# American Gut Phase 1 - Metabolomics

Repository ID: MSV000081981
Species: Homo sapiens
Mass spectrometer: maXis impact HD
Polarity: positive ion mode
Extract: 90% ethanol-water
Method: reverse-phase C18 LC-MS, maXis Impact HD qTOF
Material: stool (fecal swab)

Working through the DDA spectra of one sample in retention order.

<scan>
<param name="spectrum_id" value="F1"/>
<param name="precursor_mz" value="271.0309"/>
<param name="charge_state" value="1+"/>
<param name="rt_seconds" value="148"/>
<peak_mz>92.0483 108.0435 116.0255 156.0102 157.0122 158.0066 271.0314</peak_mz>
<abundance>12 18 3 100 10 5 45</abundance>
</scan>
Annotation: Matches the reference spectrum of sulfamethizole. Formula C9H10N4O2S2, ion [M+H]+, structure Cc1nnc(NS(=O)(=O)c2ccc(N)cc2)s1. (Benzenoids / Benzene and substituted derivatives).
Peak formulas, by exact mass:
- 92.0483: C6H6N+ (*c1ccc(N)cc1)
- 108.0435: C6H6NO+
- 156.0102: C6H6NO2S+ (*S(=O)(=O)c1ccc(N)cc1)
- 271.0314: C9H11N4O2S2+ precursor

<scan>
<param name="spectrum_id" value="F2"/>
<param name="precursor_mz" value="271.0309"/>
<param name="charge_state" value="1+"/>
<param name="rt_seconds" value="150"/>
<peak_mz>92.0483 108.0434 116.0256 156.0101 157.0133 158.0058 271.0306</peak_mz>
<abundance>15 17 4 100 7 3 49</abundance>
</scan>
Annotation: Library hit: sulfamethizole; C9H10N4O2S2; [M+H]+; Cc1nnc(NS(=O)(=O)c2ccc(N)cc2)s1. (Benzenoids / Benzene and substituted derivatives).
Peak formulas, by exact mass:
- 92.0483: C6H6N+ (*c1ccc(N)cc1)
- 108.0434: C6H6NO+
- 156.0101: C6H6NO2S+ (*S(=O)(=O)c1ccc(N)cc1)
- 271.0306: C9H11N4O2S2+ precursor

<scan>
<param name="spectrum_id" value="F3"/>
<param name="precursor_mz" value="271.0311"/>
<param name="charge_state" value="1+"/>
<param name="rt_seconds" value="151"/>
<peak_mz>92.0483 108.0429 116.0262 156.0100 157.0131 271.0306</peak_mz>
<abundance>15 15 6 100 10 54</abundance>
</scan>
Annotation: Level 2: sulfamethizole | C9H10N4O2S2 | [M+H]+ | Cc1nnc(NS(=O)(=O)c2ccc(N)cc2)s1. (Benzenoids / Benzene and substituted derivatives).
Peak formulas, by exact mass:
- 92.0483: C6H6N+ (*c1ccc(N)cc1)
- 108.0429: C6H6NO+
- 116.0262: C3H6N3S+
- 156.0100: C6H6NO2S+ (*S(=O)(=O)c1ccc(N)cc1)
- 271.0306: C9H11N4O2S2+ precursor

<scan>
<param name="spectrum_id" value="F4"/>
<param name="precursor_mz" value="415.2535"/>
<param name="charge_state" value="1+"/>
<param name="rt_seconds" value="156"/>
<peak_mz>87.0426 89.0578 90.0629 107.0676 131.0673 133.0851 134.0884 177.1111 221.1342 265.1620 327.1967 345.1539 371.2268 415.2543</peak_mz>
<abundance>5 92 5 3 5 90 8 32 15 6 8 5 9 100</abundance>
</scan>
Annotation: C18H38O10, seen as [M+H]+. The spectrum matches Nonaethylene glycol, OCCOCCOCCOCCOCCOCCOCCOCCOCCO (MSI level 2). (Organic oxygen compounds / Organooxygen compounds).
Peak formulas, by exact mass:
- 87.0426: C4H7O2+
- 133.0851: C6H13O3+ (*CCOCCOCCO)
- 177.1111: C8H17O4+ (*CCOCCOCCOCCO)
- 265.1620: C12H25O6+ (*CCOCCOCCOCCOCCOCCO)
- 327.1967: C14H31O8+ (*OCCOCCOCCOCCOCCOCCOCCO)
- 371.2268: C16H35O9+
- 415.2543: C18H39O10+ precursor

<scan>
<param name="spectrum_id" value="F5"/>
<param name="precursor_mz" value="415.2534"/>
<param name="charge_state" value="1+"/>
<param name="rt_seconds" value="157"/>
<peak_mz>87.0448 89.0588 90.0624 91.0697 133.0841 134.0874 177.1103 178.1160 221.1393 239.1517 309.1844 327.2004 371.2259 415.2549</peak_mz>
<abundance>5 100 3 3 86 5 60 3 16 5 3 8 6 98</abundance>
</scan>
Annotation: Putatively Nonaethylene glycol (C18H38O10, [M+H]+): OCCOCCOCCOCCOCCOCCOCCOCCOCCO. Belongs to Organic oxygen compounds > Organooxygen compounds.
Peak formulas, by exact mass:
- 89.0588: C4H9O2+ (*CCOCCO)
- 133.0841: C6H13O3+ (*CCOCCOCCO)
- 177.1103: C8H17O4+ (*CCOCCOCCOCCO)
- 327.2004: C14H31O8+ (*OCCOCCOCCOCCOCCOCCOCCO)
- 371.2259: C16H35O9+
- 415.2549: C18H39O10+ precursor

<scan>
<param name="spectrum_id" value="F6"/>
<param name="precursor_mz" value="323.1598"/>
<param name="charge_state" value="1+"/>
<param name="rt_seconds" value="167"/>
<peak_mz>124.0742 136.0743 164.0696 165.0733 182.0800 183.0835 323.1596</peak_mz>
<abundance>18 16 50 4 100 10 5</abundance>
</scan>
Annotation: Tentative composition C16H23N2O5+. Confidence 0.51.
Peak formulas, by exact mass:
- 124.0742: C7H10NO+
- 136.0743: C8H10NO+
- 164.0696: C9H10NO2+
- 182.0800: C9H12NO3+
- 323.1596: C16H23N2O5+ precursor

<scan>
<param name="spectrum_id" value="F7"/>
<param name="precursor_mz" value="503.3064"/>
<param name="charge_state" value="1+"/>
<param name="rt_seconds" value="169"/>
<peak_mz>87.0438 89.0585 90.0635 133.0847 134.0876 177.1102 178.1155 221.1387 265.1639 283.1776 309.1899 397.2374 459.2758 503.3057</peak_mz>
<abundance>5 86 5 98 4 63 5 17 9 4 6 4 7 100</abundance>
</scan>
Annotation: C22H46O12, [M+H]+: undecaethylene glycol or an isomer (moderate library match). OCCOCCOCCOCCOCCOCCOCCOCCOCCOCCOCCO. (Organooxygen compounds).
Peak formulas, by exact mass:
- 87.0438: C4H7O2+
- 89.0585: C4H9O2+
- 133.0847: C6H13O3+
- 177.1102: C8H17O4+
- 265.1639: C12H25O6+
- 503.3057: C22H47O12+ precursor

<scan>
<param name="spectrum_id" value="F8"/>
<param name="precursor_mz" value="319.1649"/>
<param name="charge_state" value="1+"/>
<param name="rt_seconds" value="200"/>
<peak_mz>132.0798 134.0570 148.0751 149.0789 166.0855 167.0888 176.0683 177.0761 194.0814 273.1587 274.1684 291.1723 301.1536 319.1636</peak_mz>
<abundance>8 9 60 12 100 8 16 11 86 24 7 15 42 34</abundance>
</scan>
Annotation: Likely formula C17H22N2O4 ([M+H]+, ion C17H23N2O4+). Confidence 0.94.
Peak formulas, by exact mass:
- 132.0798: C9H10N+
- 148.0751: C9H10NO+
- 166.0855: C9H12NO2+
- 176.0683: C10H10NO2+
- 177.0761: C10H11NO2+•
- 273.1587: C16H21N2O2+
- 301.1536: C17H21N2O3+
- 319.1636: C17H23N2O4+ precursor

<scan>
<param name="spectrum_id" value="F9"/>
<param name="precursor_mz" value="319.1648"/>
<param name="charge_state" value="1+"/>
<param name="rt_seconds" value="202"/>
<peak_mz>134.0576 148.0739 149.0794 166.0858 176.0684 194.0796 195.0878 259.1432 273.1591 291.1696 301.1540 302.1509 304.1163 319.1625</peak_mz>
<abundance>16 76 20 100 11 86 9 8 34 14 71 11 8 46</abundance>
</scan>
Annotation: Likely formula C17H22N2O4 ([M+H]+, ion C17H23N2O4+). Confidence 0.94.
Peak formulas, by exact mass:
- 148.0739: C9H10NO+
- 166.0858: C9H12NO2+
- 176.0684: C10H10NO2+
- 194.0796: C10H12NO3+
- 259.1432: C15H19N2O2+
- 273.1591: C16H21N2O2+
- 291.1696: C16H23N2O3+
- 301.1540: C17H21N2O3+
- 319.1625: C17H23N2O4+ precursor

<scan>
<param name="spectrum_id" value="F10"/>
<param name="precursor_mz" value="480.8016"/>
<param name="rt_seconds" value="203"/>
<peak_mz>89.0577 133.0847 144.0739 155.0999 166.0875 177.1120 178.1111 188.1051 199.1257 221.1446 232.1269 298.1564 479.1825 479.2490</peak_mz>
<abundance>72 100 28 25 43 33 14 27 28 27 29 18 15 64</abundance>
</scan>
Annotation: No annotation.

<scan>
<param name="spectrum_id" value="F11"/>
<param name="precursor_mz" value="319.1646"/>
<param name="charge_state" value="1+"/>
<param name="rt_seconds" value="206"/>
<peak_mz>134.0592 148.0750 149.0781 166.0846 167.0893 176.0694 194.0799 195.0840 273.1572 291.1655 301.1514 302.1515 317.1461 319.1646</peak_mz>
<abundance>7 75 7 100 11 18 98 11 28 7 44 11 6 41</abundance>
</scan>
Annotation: Likely formula C17H22N2O4 ([M+H]+, ion C17H23N2O4+). Confidence 0.95.
Peak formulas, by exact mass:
- 134.0592: C8H8NO+
- 148.0750: C9H10NO+
- 166.0846: C9H12NO2+
- 176.0694: C10H10NO2+
- 194.0799: C10H12NO3+
- 273.1572: C16H21N2O2+
- 301.1514: C17H21N2O3+
- 319.1646: C17H23N2O4+ precursor

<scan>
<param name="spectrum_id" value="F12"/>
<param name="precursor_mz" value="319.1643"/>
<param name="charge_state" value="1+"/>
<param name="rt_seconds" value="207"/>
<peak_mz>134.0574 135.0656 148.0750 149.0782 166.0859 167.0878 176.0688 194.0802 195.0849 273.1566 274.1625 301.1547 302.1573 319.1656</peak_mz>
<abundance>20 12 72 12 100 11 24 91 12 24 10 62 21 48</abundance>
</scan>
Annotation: Likely formula C17H22N2O4 ([M+H]+, ion C17H23N2O4+). Confidence 0.95.
Peak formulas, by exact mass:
- 148.0750: C9H10NO+
- 166.0859: C9H12NO2+
- 176.0688: C10H10NO2+
- 194.0802: C10H12NO3+
- 273.1566: C16H21N2O2+
- 319.1656: C17H23N2O4+ precursor

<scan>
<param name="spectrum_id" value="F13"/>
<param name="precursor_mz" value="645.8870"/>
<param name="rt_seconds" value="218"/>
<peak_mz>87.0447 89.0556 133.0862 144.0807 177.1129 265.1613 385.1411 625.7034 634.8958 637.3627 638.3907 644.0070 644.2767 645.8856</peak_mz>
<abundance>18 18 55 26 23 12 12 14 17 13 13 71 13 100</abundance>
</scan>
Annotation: No confident match or formula.

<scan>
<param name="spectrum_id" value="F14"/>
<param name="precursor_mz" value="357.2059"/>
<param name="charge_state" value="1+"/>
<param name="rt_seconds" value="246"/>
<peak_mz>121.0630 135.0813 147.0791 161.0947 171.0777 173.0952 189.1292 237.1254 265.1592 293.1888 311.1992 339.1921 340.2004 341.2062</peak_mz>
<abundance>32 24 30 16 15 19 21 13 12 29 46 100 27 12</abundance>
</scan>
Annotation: The ion is C22H29O4+. Class: Steroids and steroid derivatives. Confidence 1.00.
Peak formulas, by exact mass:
- 121.0630: C8H9O+
- 147.0791: C10H11O+
- 161.0947: C11H13O+
- 173.0952: C12H13O+
- 237.1254: C17H17O+
- 293.1888: C21H25O+
- 311.1992: C21H27O2+
- 339.1921: C22H27O3+
- 340.2004: C22H28O3+•

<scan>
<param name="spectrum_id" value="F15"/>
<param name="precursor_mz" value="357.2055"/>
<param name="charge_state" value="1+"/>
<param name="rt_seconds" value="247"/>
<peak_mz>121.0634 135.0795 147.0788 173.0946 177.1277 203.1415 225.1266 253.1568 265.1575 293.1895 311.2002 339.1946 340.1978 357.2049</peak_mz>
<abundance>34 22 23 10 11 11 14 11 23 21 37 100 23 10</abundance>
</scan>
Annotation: Likely formula C22H28O4 ([M+H]+, ion C22H29O4+). Class: Steroids and steroid derivatives. Confidence 0.98.
Peak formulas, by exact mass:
- 121.0634: C8H9O+
- 135.0795: C9H11O+
- 147.0788: C10H11O+
- 173.0946: C12H13O+
- 203.1415: C14H19O+
- 225.1266: C16H17O+
- 253.1568: C18H21O+
- 265.1575: C19H21O+
- 339.1946: C22H27O3+
- 357.2049: C22H29O4+ precursor
Chance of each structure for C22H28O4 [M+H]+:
- CC(C(=O)O)C1CCC2C3CCC4=CC(=O)C=CC4(C)C3C(=O)CC12C (8%)
- CC1CC2C3CCC4=CC(=O)C=CC4(C)C3CCC2(C)C1C(=O)C(=O)O (5%)
- CC(C(=O)O)C1CCC2C3CCC4=CC(=O)C=CC4(C)C3CC(=O)C12C (in silico) (5%)
- CC1CC2C3CCC4=CC(=O)C=CC4(C)C34OC4CC2(C)C1C(=O)CO (4%)
- other (78%)

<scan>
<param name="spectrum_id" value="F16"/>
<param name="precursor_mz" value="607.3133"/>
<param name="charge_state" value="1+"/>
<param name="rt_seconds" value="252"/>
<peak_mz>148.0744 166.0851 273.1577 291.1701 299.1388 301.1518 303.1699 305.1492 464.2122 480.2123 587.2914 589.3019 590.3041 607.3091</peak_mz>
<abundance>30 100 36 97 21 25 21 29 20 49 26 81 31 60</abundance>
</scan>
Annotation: Likely formula C33H42N4O7 ([M+H]+, ion C33H43N4O7+). Class: Tetrapyrroles and derivatives. Confidence 0.96.
Peak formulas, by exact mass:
- 148.0744: C9H10NO+
- 166.0851: C9H12NO2+
- 273.1577: C16H21N2O2+
- 291.1701: C19H21N3+•
- 301.1518: C17H21N2O3+
- 303.1699: C20H21N3+•
- 305.1492: C19H19N3O+•
- 464.2122: C26H30N3O5+
- 480.2123: C31H30NO4+

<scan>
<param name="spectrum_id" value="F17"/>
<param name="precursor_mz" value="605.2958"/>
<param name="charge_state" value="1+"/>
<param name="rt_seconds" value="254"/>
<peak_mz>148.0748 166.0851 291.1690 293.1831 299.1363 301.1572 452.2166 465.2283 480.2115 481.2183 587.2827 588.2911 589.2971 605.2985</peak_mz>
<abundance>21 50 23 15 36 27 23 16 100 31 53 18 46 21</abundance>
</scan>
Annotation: Likely formula C33H40N4O7 ([M+H]+, ion C33H41N4O7+). Class: Tetrapyrroles and derivatives. Confidence 0.92.
Peak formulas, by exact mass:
- 148.0748: C9H10NO+
- 166.0851: C9H12NO2+
- 291.1690: C16H23N2O3+
- 293.1831: C16H25N2O3+
- 299.1363: C17H19N2O3+
- 301.1572: C22H21O+
- 465.2283: C22H33N4O7+
- 481.2183: C28H33O7+
- 587.2827: C33H39N4O6+
- 588.2911: C33H40N4O6+•
- 605.2985: C33H41N4O7+ precursor

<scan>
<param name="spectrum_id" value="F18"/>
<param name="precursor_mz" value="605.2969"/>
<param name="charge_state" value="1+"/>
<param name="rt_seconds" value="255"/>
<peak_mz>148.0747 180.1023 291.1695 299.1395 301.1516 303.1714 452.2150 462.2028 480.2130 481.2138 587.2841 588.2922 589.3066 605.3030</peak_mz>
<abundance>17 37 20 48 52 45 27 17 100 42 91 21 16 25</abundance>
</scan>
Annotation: Likely formula C33H40N4O7 ([M+H]+, ion C33H41N4O7+). Class: Tetrapyrroles and derivatives. Confidence 0.90.
Peak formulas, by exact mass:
- 148.0747: C9H10NO+
- 291.1695: C16H23N2O3+
- 299.1395: C22H19O+
- 301.1516: C17H21N2O3+
- 303.1714: C22H23O+
- 452.2150: C25H30N3O5+
- 462.2028: C31H28NO3+
- 480.2130: C31H30NO4+
- 587.2841: C33H39N4O6+
- 588.2922: C33H40N4O6+•

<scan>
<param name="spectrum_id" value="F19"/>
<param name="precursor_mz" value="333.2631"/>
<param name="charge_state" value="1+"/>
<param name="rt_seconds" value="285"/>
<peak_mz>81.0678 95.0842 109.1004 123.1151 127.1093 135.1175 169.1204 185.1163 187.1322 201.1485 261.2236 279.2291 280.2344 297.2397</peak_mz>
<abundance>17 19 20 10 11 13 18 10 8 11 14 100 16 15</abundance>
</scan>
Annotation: Likely formula C18H36O5 ([M+H]+, ion C18H37O5+). Class: Fatty Acyls. Confidence 0.95.
Peak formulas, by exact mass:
- 95.0842: C7H11+
- 109.1004: C8H13+
- 123.1151: C9H15+
- 169.1204: C10H17O2+
- 187.1322: C10H19O3+
- 279.2291: C18H31O2+
- 297.2397: C18H33O3+
Chance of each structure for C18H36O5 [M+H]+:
- 10,11,12-trihydroxyoctadecanoic acid, CCCCCCC(O)C(O)C(O)CCCCCCCCC(=O)O (9%)
- 9,11,12-trihydroxyoctadecanoic acid, CCCCCCC(O)C(O)CC(O)CCCCCCCC(=O)O (4%)
- 9,10,12-trihydroxyoctadecanoic acid, CCCCCCC(O)CC(O)C(O)CCCCCCCC(=O)O (4%)
- Isophloionolic acid, O=C(O)CCCCCCCC(O)C(O)CCCCCCCCO (3%)
- other (80%)

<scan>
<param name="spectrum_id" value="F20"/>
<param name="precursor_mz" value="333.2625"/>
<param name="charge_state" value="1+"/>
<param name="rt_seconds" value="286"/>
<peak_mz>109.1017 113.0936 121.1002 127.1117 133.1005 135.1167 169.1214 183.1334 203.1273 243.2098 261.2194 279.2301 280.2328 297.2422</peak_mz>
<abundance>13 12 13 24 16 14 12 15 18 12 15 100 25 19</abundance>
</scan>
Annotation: Likely formula C18H36O5 ([M+H]+, ion C18H37O5+). Class: Fatty Acyls. Confidence 0.95.
Peak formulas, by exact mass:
- 121.1002: C9H13+
- 127.1117: C8H15O+
- 133.1005: C10H13+
- 135.1167: C10H15+
- 169.1214: C10H17O2+
- 203.1273: C10H19O4+
- 243.2098: C18H27+
- 261.2194: C18H29O+
- 279.2301: C18H31O2+
Chance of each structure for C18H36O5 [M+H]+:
- 10,11,12-trihydroxyoctadecanoic acid, CCCCCCC(O)C(O)C(O)CCCCCCCCC(=O)O (9%)
- 9,11,12-trihydroxyoctadecanoic acid, CCCCCCC(O)C(O)CC(O)CCCCCCCC(=O)O (4%)
- 9,10,12-trihydroxyoctadecanoic acid, CCCCCCC(O)CC(O)C(O)CCCCCCCC(=O)O (4%)
- Isophloionolic acid, O=C(O)CCCCCCCC(O)C(O)CCCCCCCCO (3%)
- other (80%)

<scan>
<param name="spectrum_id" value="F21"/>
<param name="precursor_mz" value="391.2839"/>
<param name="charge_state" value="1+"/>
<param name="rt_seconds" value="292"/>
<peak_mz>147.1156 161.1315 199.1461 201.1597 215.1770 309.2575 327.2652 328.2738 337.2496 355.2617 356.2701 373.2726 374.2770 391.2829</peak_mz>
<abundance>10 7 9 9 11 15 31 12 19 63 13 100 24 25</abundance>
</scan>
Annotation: Tentative: 12-Ketolithocholic acid (C24H38O4, [M+H]+), C12CCC3CC(O)CCC3(C)C1CC(=O)C1(C)C(C(C)CCC(=O)O)CCC21, or a close isomer. Belongs to Steroids and steroid derivatives.
Peak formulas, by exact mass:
- 147.1156: C11H15+
- 161.1315: C12H17+
- 199.1461: C15H19+
- 215.1770: C16H23+
- 327.2652: C23H35O+
- 328.2738: C23H36O+•
- 337.2496: C24H33O+
- 355.2617: C24H35O2+
- 356.2701: C24H36O2+•
- 373.2726: C24H37O3+
- 391.2829: C24H39O4+ precursor

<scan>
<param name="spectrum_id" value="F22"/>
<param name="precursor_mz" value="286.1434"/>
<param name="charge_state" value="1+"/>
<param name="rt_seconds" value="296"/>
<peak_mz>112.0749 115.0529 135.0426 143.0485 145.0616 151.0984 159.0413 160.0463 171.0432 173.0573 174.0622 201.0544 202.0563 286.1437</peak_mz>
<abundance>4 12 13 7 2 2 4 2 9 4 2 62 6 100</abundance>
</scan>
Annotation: [M+H]+, C17H19NO3, O=C(C=CC=Cc1ccc2c(c1)OCO2)N1CCCCC1, Piperine [level 2]. (Alkaloids and derivatives).
Peak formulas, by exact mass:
- 112.0749: C6H10NO+ (*C(=O)N1CCCCC1)
- 115.0529: C9H7+
- 135.0426: C8H7O2+
- 143.0485: C10H7O+
- 171.0432: C11H7O2+
- 173.0573: C11H9O2+ (*C=CC=Cc1ccc2c(c1)OCO2)
- 286.1437: C17H20NO3+ precursor

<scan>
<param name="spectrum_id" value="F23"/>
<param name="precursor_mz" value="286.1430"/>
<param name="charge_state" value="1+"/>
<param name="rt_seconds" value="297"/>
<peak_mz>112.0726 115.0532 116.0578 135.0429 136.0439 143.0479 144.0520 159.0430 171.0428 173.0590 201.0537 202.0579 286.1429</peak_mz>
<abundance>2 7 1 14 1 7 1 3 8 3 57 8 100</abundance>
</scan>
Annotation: Putatively Piperine (C17H19NO3, [M+H]+): C(=CC=CC(=O)N1CCCCC1)c1ccc2c(c1)OCO2. Compound class: Alkaloids and derivatives.
Peak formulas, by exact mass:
- 115.0532: C9H7+
- 135.0429: C8H7O2+
- 143.0479: C10H7O+
- 159.0430: C10H7O2+
- 171.0428: C11H7O2+
- 173.0590: C11H9O2+ (*C=CC=Cc1ccc2c(c1)OCO2)
- 201.0537: C12H9O3+ (*C(=O)C=CC=Cc1ccc2c(c1)OCO2)
- 286.1429: C17H20NO3+ precursor

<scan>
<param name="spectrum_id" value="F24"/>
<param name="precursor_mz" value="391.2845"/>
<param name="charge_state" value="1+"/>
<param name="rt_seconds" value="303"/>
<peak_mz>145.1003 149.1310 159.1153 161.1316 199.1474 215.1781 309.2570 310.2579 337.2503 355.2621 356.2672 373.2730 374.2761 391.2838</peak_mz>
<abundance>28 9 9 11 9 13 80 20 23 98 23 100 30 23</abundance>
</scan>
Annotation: Formula C24H38O4, ion [M+H]+. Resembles 12-Ketolithocholic acid (CC(CCC(=O)O)C1CCC2C3CCC4CC(O)CCC4(C)C3CC(=O)C12C) but not peak for peak; possibly an isomer. Compound class: Lipids and lipid-like molecules > Steroids and steroid derivatives.
Peak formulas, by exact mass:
- 145.1003: C11H13+
- 149.1310: C11H17+
- 159.1153: C12H15+
- 161.1316: C12H17+
- 199.1474: C15H19+
- 215.1781: C16H23+
- 309.2570: C23H33+
- 337.2503: C24H33O+
- 355.2621: C24H35O2+
- 373.2730: C24H37O3+
- 391.2838: C24H39O4+ precursor

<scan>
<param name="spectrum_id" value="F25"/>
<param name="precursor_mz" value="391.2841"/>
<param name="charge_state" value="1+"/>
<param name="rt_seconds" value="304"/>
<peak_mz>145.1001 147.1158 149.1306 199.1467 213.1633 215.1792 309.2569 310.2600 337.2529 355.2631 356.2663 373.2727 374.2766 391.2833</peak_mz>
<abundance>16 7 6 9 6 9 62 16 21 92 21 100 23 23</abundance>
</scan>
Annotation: Putatively 12-Ketolithocholic acid (C24H38O4, [M+H]+): CC(CCC(=O)O)C1CCC2C3CCC4CC(O)CCC4(C)C3CC(=O)C12C. Class: Steroids and steroid derivatives.
Peak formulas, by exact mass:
- 145.1001: C11H13+
- 149.1306: C11H17+
- 199.1467: C15H19+
- 213.1633: C16H21+
- 309.2569: C23H33+
- 373.2727: C24H37O3+
- 391.2833: C24H39O4+ precursor

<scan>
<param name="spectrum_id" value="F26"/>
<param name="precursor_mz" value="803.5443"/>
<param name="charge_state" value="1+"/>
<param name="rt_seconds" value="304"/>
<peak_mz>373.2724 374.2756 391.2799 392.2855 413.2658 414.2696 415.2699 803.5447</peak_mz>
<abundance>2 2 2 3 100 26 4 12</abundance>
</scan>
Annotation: The ion is C48H76NaO8+. Class: Steroids and steroid derivatives. Confidence 1.00.
Peak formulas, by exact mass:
- 413.2658: C26H37O4+
- 803.5447: C48H76NaO8+ precursor

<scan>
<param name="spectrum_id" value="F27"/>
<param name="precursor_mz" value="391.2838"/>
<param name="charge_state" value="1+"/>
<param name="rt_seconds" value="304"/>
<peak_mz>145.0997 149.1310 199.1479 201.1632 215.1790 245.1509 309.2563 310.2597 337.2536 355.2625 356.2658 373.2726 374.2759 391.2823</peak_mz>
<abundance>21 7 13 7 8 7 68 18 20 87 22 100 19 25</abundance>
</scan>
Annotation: Neutral formula C24H38O4 ([M+H]+); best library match 12-Ketolithocholic acid, SMILES CC(CCC(=O)O)C1CCC2C3CCC4CC(O)CCC4(C)C3CC(=O)C12C. Belongs to Lipids and lipid-like molecules > Steroids and steroid derivatives.
Peak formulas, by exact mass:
- 145.0997: C11H13+
- 149.1310: C11H17+
- 201.1632: C15H21+
- 215.1790: C16H23+
- 245.1509: C16H21O2+
- 309.2563: C23H33+
- 355.2625: C24H35O2+
- 373.2726: C24H37O3+
- 391.2823: C24H39O4+ precursor

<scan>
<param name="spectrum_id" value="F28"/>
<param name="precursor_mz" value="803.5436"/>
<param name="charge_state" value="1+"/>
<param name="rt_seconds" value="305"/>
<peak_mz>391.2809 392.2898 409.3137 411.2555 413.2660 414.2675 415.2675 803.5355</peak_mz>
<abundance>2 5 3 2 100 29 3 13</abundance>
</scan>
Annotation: The ion is C48H76NaO8+. Class: Steroids and steroid derivatives. Confidence 1.00.
Peak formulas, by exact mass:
- 413.2660: C26H37O4+
- 803.5355: C48H76NaO8+ precursor

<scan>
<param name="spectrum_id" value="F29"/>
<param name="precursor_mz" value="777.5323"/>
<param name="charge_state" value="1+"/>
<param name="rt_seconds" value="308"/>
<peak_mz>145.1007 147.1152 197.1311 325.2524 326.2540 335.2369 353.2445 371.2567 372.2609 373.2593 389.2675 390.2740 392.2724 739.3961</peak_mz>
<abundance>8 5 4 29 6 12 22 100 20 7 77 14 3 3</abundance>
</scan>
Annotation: The ion is C48H73O8+. Class: Steroids and steroid derivatives. Confidence 1.00.
Peak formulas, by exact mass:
- 145.1007: C11H13+
- 147.1152: C11H15+
- 353.2445: C24H33O2+
- 371.2567: C24H35O3+
- 389.2675: C24H37O4+
- 390.2740: C24H38O4+•

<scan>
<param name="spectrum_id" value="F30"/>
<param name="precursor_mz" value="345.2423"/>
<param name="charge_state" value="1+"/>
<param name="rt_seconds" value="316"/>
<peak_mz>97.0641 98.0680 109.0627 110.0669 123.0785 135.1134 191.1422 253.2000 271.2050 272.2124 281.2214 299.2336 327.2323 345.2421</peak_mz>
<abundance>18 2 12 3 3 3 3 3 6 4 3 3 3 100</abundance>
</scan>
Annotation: The ion is C22H33O3+. Class: Steroids and steroid derivatives. Confidence 1.00.
Peak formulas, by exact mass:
- 97.0641: C6H9O+
- 123.0785: C8H11O+
- 191.1422: C13H19O+
- 271.2050: C19H27O+
- 272.2124: C19H28O+•
- 299.2336: C21H31O+
- 345.2421: C22H33O3+ precursor
Chance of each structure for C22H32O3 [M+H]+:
- 3-oxo-23,24-bisnor-4-cholenoate, CC(C(=O)O)C1CCC2C3CCC4=CC(=O)CCC4(C)C3CCC12C (5%)
- Testosterone propionate, CCC(=O)OC1CCC2C3CCC4=CC(=O)CCC4(C)C3CCC12C (4%)
- CC12CCC(=O)C=C1CCC1C2CCC2(C)C1CCC21CCC(O)O1 (3%)
- other (88%)

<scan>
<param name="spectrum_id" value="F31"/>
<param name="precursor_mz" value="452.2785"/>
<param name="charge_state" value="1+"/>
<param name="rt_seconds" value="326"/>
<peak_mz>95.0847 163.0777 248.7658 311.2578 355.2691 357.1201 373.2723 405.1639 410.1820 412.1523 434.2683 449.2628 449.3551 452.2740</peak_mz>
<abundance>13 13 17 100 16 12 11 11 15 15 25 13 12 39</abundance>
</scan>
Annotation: [M+H]+ of LPE 16:1, C21H42NO7P (rule-based lipid annotation).
Peak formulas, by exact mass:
- 95.0847: C7H11+
- 452.2740: C21H43NO7P+ precursor

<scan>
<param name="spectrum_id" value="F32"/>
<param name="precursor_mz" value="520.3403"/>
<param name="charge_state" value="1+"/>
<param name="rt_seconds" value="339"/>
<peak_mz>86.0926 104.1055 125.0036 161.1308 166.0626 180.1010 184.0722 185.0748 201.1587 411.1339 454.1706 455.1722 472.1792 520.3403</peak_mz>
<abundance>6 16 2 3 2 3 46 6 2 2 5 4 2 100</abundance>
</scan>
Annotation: lysophosphatidylcholine; LPC 18:2; C26H50NO7P; [M+H]+.
Peak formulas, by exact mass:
- 104.1055: C5H14NO+
- 161.1308: C12H17+
- 180.1010: C10H14NO2+
- 184.0722: C5H15NO4P+
- 520.3403: C26H51NO7P+ precursor

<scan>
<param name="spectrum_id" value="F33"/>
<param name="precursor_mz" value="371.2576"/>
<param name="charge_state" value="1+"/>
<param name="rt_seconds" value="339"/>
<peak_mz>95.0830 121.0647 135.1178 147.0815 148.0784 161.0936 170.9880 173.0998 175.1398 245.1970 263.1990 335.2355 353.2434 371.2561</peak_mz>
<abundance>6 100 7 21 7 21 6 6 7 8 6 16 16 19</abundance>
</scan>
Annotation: The ion is C24H35O3+. Confidence 0.94.
Peak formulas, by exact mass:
- 121.0647: C8H9O+
- 263.1990: C17H27O2+
- 335.2355: C24H31O+
- 353.2434: C24H33O2+
- 371.2561: C24H35O3+ precursor
